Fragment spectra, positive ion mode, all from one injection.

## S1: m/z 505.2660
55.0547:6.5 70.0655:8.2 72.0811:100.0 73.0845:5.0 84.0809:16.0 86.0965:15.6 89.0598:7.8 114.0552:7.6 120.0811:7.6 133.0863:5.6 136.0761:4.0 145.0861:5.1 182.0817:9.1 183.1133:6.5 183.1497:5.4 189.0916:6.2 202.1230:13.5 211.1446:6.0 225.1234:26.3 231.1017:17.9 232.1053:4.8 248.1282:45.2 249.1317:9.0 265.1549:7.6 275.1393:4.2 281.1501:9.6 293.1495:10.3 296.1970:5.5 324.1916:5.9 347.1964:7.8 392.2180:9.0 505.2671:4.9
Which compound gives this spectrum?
Likely formula C25H36N4O7 ([M+H]+, ion C25H37N4O7+). Confidence 0.91. Retention time: 188 s.
Peaks:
505.2671 precursor
392.2180 C20H30N3O5+
347.1964 C19H27N2O4+
324.1916 C16H26N3O4+
296.1970 C15H26N3O3+
293.1495 C15H21N2O4+
281.1501 C14H21N2O4+
275.1393 C15H19N2O3+
265.1549 C14H21N2O3+
248.1282 C14H18NO3+
231.1017 C14H15O3+
225.1234 C11H17N2O3+
211.1446 C11H19N2O2+
202.1230 C13H16NO+
189.0916 C12H13O2+
183.1497 C10H19N2O+
183.1133 C9H15N2O2+
182.0817 C9H12NO3+
145.0861 C7H13O3+
136.0761 C8H10NO+
120.0811 C8H10N+
114.0552 C5H8NO2+
86.0965 C5H12N+
84.0809 C5H10N+
72.0811 C4H10N+
70.0655 C4H8N+
55.0547 C4H7+
Chance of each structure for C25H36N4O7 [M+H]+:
0.15 CC(=O)NC(C)C(=O)NC1C(=O)NC(C(C)C)C(=O)NC(C(=O)O)Cc2ccc(cc2)OC1C(C)C (in silico)
0.85 not listed

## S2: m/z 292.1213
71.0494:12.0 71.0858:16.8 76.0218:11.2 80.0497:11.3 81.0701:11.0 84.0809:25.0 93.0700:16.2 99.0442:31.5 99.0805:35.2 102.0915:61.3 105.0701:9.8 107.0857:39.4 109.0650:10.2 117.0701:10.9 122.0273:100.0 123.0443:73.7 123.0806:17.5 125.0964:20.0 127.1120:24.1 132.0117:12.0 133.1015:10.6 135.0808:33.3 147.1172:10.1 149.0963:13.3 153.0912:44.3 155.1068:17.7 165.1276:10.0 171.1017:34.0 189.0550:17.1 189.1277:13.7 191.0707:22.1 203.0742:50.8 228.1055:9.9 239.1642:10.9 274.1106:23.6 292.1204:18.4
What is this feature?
Likely formula C12H21NO5S ([M+H]+, ion C12H22NO5S+). Likely class: Carboxylic acids and derivatives. Confidence 0.86. Retention time: 167 s.
Peaks:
292.1204 precursor
274.1106 C12H20NO4S+ (loss of H2O)
228.1055 C11H18NO2S+ (loss of CH2O2 + H2O)
203.0742 C9H15O3S+ (loss of C3H7NO2)
191.0707 C11H11O3+
171.1017 C9H15O3+
165.1276 C11H17O+
155.1068 C9H15O2+
153.0912 C9H13O2+
149.0963 C10H13O+
147.1172 C11H15+
135.0808 C9H11O+
133.1015 C10H13+
132.0117 C4H6NO2S+
127.1120 C8H15O+
125.0964 C8H13O+
123.0806 C8H11O+
123.0443 C7H7O2+
122.0273 C3H8NO2S+
117.0701 C9H9+
109.0650 C7H9O+
107.0857 C8H11+
105.0701 C8H9+
102.0915 C5H12NO+
99.0805 C6H11O+
99.0442 C5H7O2+
93.0700 C7H9+
84.0809 C5H10N+
81.0701 C6H9+
80.0497 C5H6N+
76.0218 C2H6NS+
71.0858 C5H11+
71.0494 C4H7O+

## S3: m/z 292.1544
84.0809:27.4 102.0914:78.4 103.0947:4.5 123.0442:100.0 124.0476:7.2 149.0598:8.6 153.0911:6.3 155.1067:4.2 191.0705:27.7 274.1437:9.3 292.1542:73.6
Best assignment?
Ion formula C16H22NO4+; adduct and structure open. Confidence 0.99. Retention time: 165 s.
Peaks:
292.1542 precursor
274.1437 C16H20NO3+ (loss of H2O)
191.0705 C11H11O3+
155.1067 C9H15O2+
153.0911 C9H13O2+
149.0598 C9H9O2+
123.0442 C7H7O2+
102.0914 C5H12NO+
84.0809 C5H10N+

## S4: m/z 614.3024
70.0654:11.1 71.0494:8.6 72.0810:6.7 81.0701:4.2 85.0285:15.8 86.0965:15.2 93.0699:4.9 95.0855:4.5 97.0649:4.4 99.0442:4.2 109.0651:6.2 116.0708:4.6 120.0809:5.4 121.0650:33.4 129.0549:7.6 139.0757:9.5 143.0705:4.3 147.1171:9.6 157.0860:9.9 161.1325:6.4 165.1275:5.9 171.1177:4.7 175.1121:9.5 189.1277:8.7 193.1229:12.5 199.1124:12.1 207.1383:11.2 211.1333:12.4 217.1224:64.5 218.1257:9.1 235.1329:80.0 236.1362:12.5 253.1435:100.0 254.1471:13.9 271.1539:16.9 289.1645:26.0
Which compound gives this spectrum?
Likely formula C26H44O15 ([M+NH4]+, ion C26H48NO15+). Likely class: Fatty Acyls. Confidence 0.99. Retention time: 164 s.
Peaks:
289.1645 C14H25O6+
271.1539 C14H23O5+
253.1435 C14H21O4+
235.1329 C14H19O3+
217.1224 C14H17O2+
211.1333 C12H19O3+
207.1383 C13H19O2+
199.1124 C14H15O+
193.1229 C12H17O2+
189.1277 C13H17O+
175.1121 C12H15O+
171.1177 C13H15+
165.1275 C11H17O+
161.1325 C12H17+
157.0860 C8H13O3+
147.1171 C11H15+
143.0705 C7H11O3+
139.0757 C8H11O2+
129.0549 C6H9O3+
121.0650 C8H9O+
109.0651 C7H9O+
99.0442 C5H7O2+
97.0649 C6H9O+
95.0855 C7H11+
93.0699 C7H9+
85.0285 C4H5O2+
81.0701 C6H9+
71.0494 C4H7O+

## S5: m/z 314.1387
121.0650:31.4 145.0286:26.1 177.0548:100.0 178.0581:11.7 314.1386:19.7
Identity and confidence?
Putatively feruloyltyramine (C18H19NO4, [M+H]+): C(=CC(O)=NCCc1ccc(O)cc1)c1ccc(O)c(OC)c1. Belongs to Phenols. Retention time: 202 s.
Peaks:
314.1386 precursor
177.0548 C10H9O3+
145.0286 C9H5O2+
121.0650 C8H9O+ (*CCc1ccc(O)cc1)

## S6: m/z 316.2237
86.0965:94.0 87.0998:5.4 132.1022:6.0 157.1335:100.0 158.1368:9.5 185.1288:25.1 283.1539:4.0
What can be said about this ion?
Likely formula C15H29N3O4 ([M+H]+, ion C15H30N3O4+). Confidence 1.00. Retention time: 151 s.
Peaks:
185.1288 C9H17N2O2+
157.1335 C8H17N2O+
132.1022 C6H14NO2+
86.0965 C5H12N+
Chance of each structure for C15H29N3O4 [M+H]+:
0.08 Ala-Ile-Ile, CCC(C)C(NC(=O)C(NC(=O)C(C)N)C(C)CC)C(=O)O
0.06 Ala-Ile-Leu, CCC(C)C(NC(=O)C(C)N)C(=O)NC(CC(C)C)C(=O)O
0.05 Ala-Leu-Ile, CCC(C)C(NC(=O)C(CC(C)C)NC(=O)C(C)N)C(=O)O
0.03 Ala-Leu-Leu, CC(C)CC(NC(=O)C(CC(C)C)NC(=O)C(C)N)C(=O)O
0.78 not listed

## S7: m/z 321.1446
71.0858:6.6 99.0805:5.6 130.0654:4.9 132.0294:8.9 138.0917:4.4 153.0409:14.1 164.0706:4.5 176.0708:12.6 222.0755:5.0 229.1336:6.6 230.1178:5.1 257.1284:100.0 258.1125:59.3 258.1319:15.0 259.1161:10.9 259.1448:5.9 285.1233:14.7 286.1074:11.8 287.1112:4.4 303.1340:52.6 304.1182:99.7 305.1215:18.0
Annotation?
Ion formula C16H21N2O5+; adduct and structure open. Confidence 1.00. Retention time: 185 s.
Peaks:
304.1182 C16H18NO5+ (loss of NH3)
303.1340 C16H19N2O4+ (loss of H2O)
286.1074 C16H16NO4+ (loss of H2O + NH3)
285.1233 C16H17N2O3+ (loss of 2 H2O)
259.1448 C15H19N2O2+ (loss of CH2O3)
258.1125 C15H16NO3+ (loss of CH5NO2)
257.1284 C15H17N2O2+ (loss of CH2O2 + H2O)
230.1178 C14H16NO2+ (loss of C2H5NO3)
229.1336 C14H17N2O+ (loss of C2H4O4)
222.0755 C11H12NO4+ (loss of C5H9NO)
176.0708 C10H10NO2+
164.0706 C9H10NO2+
138.0917 C8H12NO+
132.0294 C4H6NO4+
130.0654 C9H8N+
99.0805 C6H11O+
71.0858 C5H11+

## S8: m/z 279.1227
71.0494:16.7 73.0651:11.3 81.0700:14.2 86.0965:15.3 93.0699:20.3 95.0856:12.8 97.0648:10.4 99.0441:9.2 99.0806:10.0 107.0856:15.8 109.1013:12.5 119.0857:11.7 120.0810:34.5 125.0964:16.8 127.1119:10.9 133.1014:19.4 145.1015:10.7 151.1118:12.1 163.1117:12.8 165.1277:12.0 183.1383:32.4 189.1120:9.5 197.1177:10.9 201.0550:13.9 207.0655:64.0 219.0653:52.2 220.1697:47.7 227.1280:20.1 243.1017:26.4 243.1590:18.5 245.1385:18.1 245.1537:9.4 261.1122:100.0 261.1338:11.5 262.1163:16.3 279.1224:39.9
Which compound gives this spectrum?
Best formula C15H18O5 as [M+H]+; not identified further. Retention time: 181 s.
Peaks:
279.1224 precursor
261.1122 C15H17O4+ (loss of H2O)
243.1017 C15H15O3+ (loss of 2 H2O)
219.0653 C12H11O4+ (loss of C3H8O)
207.0655 C11H11O4+ (loss of C4H8O)
201.0550 C12H9O3+ (loss of C3H10O2)
197.1177 C11H17O3+ (loss of C4H2O2)
165.1277 C11H17O+
163.1117 C11H15O+
151.1118 C10H15O+
145.1015 C11H13+
133.1014 C10H13+
127.1119 C8H15O+
125.0964 C8H13O+
119.0857 C9H11+
109.1013 C8H13+
107.0856 C8H11+
99.0806 C6H11O+
99.0441 C5H7O2+
97.0648 C6H9O+
95.0856 C7H11+
93.0699 C7H9+
81.0700 C6H9+
73.0651 C4H9O+
71.0494 C4H7O+

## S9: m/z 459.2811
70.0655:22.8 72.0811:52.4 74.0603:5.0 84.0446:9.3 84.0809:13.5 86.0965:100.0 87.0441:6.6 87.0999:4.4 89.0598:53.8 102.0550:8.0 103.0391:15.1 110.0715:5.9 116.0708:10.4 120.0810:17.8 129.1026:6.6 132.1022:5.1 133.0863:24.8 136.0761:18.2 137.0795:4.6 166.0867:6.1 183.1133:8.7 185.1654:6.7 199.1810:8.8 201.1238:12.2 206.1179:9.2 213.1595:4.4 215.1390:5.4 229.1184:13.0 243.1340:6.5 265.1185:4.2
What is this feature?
Likely formula C21H38N4O7 ([M+H]+, ion C21H39N4O7+). Confidence 0.95. Retention time: 155 s.
Peaks:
243.1340 C11H19N2O4+
229.1184 C10H17N2O4+
215.1390 C10H19N2O3+
213.1595 C11H21N2O2+
206.1179 C12H16NO2+
201.1238 C9H17N2O3+
199.1810 C11H23N2O+
185.1654 C10H21N2O+
183.1133 C9H15N2O2+
166.0867 C9H12NO2+
136.0761 C8H10NO+
133.0863 C6H13O3+
132.1022 C6H14NO2+
129.1026 C6H13N2O+
120.0810 C8H10N+
116.0708 C5H10NO2+
110.0715 C5H8N3+
103.0391 C4H7O3+
102.0550 C4H8NO2+
89.0598 C4H9O2+
87.0441 C4H7O2+
86.0965 C5H12N+
84.0809 C5H10N+
84.0446 C4H6NO+
74.0603 C3H8NO+
72.0811 C4H10N+
70.0655 C4H8N+
Chance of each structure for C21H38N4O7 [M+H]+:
0.16 CC(C)CC(NC(=O)C(NC(=O)C(N)CCC(=O)O)C(C)C)C(=O)NC(C(=O)O)C(C)C (in silico)
0.84 not listed

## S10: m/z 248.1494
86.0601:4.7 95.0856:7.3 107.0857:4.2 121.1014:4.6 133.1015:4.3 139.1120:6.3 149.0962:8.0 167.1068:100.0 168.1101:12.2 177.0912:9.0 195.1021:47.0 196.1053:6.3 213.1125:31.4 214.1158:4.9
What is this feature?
Level 3: related to the [M+NH4]+ ion of 4-Oxododecanedioic acid, O=C(O)CCCCCCCC(=O)CCC(=O)O, with -CH2 (-14.0157 Da). So [M+NH4]+ of C11H18O5. The link is tentative. Retention time: 176 s.
Peaks:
213.1125 C11H17O4+ (loss of H2O + NH3)
195.1021 C11H15O3+ (loss of 2 H2O + NH3)
177.0912 C11H13O2+ (loss of H9NO3)
167.1068 C10H15O2+ (loss of CH7NO3)
149.0962 C10H13O+ (loss of CH9NO4)
139.1120 C9H15O+
133.1015 C10H13+
121.1014 C9H13+
107.0857 C8H11+
95.0856 C7H11+

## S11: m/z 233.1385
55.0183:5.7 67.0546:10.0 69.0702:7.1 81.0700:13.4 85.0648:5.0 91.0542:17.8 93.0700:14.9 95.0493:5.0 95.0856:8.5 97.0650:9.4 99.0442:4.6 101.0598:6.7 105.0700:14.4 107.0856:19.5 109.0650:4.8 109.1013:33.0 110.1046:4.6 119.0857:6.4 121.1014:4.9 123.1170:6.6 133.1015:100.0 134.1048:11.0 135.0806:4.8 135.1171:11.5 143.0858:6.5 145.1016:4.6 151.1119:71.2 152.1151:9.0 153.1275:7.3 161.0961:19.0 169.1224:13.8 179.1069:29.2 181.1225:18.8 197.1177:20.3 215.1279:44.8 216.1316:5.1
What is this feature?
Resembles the [M+H]+ spectrum of Hydroxysebacic acid (O=C(O)CCCCCCC(O)CC(=O)O, m/z 219.1227); the precursor differs by +CH2. Ion C11H21O5+, neutral C11H20O5. The link is tentative. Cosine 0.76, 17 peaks. Retention time: 180 s.
Peaks:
215.1279 C11H19O4+ (loss of H2O)
197.1177 C11H17O3+ (loss of 2 H2O)
179.1069 C11H15O2+ (loss of 3 H2O)
169.1224 C10H17O2+ (loss of CH2O2 + H2O)
161.0961 C11H13O+ (loss of H8O4)
151.1119 C10H15O+ (loss of CH6O4)
133.1015 C10H13+
123.1170 C9H15+
119.0857 C9H11+
109.1013 C8H13+
109.0650 C7H9O+
107.0856 C8H11+
105.0700 C8H9+
99.0442 C5H7O2+
95.0856 C7H11+
95.0493 C6H7O+
93.0700 C7H9+
91.0542 C7H7+
85.0648 C5H9O+
81.0700 C6H9+
67.0546 C5H7+
55.0183 C3H3O+

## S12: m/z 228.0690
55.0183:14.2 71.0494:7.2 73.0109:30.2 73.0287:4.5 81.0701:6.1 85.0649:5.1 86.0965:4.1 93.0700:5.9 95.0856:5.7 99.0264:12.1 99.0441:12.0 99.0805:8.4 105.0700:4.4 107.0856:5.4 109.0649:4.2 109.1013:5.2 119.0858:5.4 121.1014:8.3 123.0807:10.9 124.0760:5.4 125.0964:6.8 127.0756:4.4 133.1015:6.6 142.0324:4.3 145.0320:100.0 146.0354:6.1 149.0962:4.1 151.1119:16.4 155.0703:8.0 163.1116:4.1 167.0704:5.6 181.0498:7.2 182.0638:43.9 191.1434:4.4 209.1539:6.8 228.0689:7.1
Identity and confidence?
Best ion formula, uncertain: C10H14NO3S+. Confidence 0.74. Retention time: 164 s.
Peaks:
228.0689 precursor
182.0638 C9H12NOS+ (loss of CH2O2)
167.0704 C9H11O3+ (loss of CH3NS)
155.0703 C8H11O3+ (loss of C2H3NS)
149.0962 C10H13O+ (loss of HNO2S)
145.0320 C6H9O2S+ (loss of C4H5NO)
142.0324 C6H8NOS+ (loss of C4H6O2)
133.1015 C10H13+ (loss of HNO3S)
127.0756 C7H11O2+
125.0964 C8H13O+
124.0760 C7H10NO+
123.0807 C8H11O+
121.1014 C9H13+
119.0858 C9H11+
109.1013 C8H13+
109.0649 C7H9O+
107.0856 C8H11+
105.0700 C8H9+
99.0805 C6H11O+
99.0441 C5H7O2+
99.0264 C5H7S+
95.0856 C7H11+
93.0700 C7H9+
85.0649 C5H9O+
81.0701 C6H9+
73.0287 C3H5O2+
73.0109 C3H5S+
71.0494 C4H7O+
55.0183 C3H3O+
Chance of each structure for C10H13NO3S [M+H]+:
0.11 C=CCSCC(NC(=O)C#CC)C(=O)O (in silico)
0.89 not listed

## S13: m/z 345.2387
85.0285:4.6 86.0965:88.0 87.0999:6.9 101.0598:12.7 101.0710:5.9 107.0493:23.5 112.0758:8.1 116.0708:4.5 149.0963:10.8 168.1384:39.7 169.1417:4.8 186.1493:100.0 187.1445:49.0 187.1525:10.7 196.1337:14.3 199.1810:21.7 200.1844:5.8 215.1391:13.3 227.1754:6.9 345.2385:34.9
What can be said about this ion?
Likely formula C17H32N2O5 ([M+H]+, ion C17H33N2O5+). Likely class: Carboxylic acids and derivatives. Confidence 0.92. Retention time: 151 s.
Peaks:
345.2385 precursor
227.1754 C12H23N2O2+
215.1391 C10H19N2O3+
199.1810 C11H23N2O+
196.1337 C11H18NO2+
187.1445 C9H19N2O2+
186.1493 C10H20NO2+
168.1384 C10H18NO+
149.0963 C10H13O+
116.0708 C5H10NO2+
112.0758 C6H10NO+
107.0493 C7H7O+
101.0710 C4H9N2O+
101.0598 C5H9O2+
86.0965 C5H12N+
85.0285 C4H5O2+

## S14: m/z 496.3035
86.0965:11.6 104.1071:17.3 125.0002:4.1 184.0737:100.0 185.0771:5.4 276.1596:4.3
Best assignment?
[M+H]+ of PC 15:0, C23H46NO8P. Confidence 0.94. Retention time: 202 s.
Peaks:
184.0737 C5H15NO4P+
125.0002 C2H6O4P+
104.1071 C5H14NO+
86.0965 C5H12N+

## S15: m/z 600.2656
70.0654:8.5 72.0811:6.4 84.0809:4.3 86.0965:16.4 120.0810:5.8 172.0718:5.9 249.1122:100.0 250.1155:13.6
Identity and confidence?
Ion formula C28H42NO13+; adduct and structure open. Likely class: Lignan glycosides. Confidence 0.99. Retention time: 160 s.
Peaks:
249.1122 C14H17O4+

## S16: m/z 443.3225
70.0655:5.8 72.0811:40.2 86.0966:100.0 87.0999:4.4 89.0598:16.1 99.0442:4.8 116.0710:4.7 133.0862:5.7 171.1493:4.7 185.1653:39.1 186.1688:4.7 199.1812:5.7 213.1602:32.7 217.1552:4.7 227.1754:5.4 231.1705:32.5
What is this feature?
Likely formula C22H42N4O5 ([M+H]+, ion C22H43N4O5+). Likely class: Polypeptides. Confidence 0.95. Retention time: 174 s.
Peaks:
231.1705 C11H23N2O3+
227.1754 C12H23N2O2+
217.1552 C10H21N2O3+
213.1602 C11H21N2O2+
199.1812 C11H23N2O+
185.1653 C10H21N2O+
171.1493 C9H19N2O+
116.0710 C5H10NO2+
99.0442 C5H7O2+
86.0966 C5H12N+
72.0811 C4H10N+
70.0655 C4H8N+
Chance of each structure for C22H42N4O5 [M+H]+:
0.11 CC(C)CC(NC(=O)C(NC(=O)C(CC(C)C)NC(=O)C(N)C(C)C)C(C)C)C(=O)O
0.89 not listed

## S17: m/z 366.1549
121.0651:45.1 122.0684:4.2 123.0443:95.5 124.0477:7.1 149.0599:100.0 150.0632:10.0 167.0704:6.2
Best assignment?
Likely formula C18H20O7 ([M+NH4]+, ion C18H24NO7+). Confidence 0.93. Retention time: 182 s.
Peaks:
167.0704 C9H11O3+
149.0599 C9H9O2+
123.0443 C7H7O2+
121.0651 C8H9O+

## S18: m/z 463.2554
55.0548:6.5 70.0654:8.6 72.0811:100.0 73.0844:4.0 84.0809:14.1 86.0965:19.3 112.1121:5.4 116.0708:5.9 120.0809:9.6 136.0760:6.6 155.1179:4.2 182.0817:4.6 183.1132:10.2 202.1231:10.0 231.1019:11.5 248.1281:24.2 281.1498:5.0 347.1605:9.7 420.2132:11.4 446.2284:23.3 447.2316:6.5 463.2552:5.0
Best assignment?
Likely formula C23H34N4O6 ([M+H]+, ion C23H35N4O6+). Confidence 0.87. Retention time: 164 s.
Peaks:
463.2552 precursor
446.2284 C23H32N3O6+ (loss of NH3)
420.2132 C21H30N3O6+ (loss of C2H5N)
347.1605 C18H23N2O5+
281.1498 C14H21N2O4+
248.1281 C14H18NO3+
231.1019 C14H15O3+
202.1231 C13H16NO+
183.1132 C9H15N2O2+
182.0817 C9H12NO3+
155.1179 C8H15N2O+
136.0760 C8H10NO+
120.0809 C8H10N+
116.0708 C5H10NO2+
112.1121 C7H14N+
86.0965 C5H12N+
84.0809 C5H10N+
72.0811 C4H10N+
70.0654 C4H8N+
55.0548 C4H7+

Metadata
Source: Homo sapiens
Mass spectrometer: Q Exactive
Study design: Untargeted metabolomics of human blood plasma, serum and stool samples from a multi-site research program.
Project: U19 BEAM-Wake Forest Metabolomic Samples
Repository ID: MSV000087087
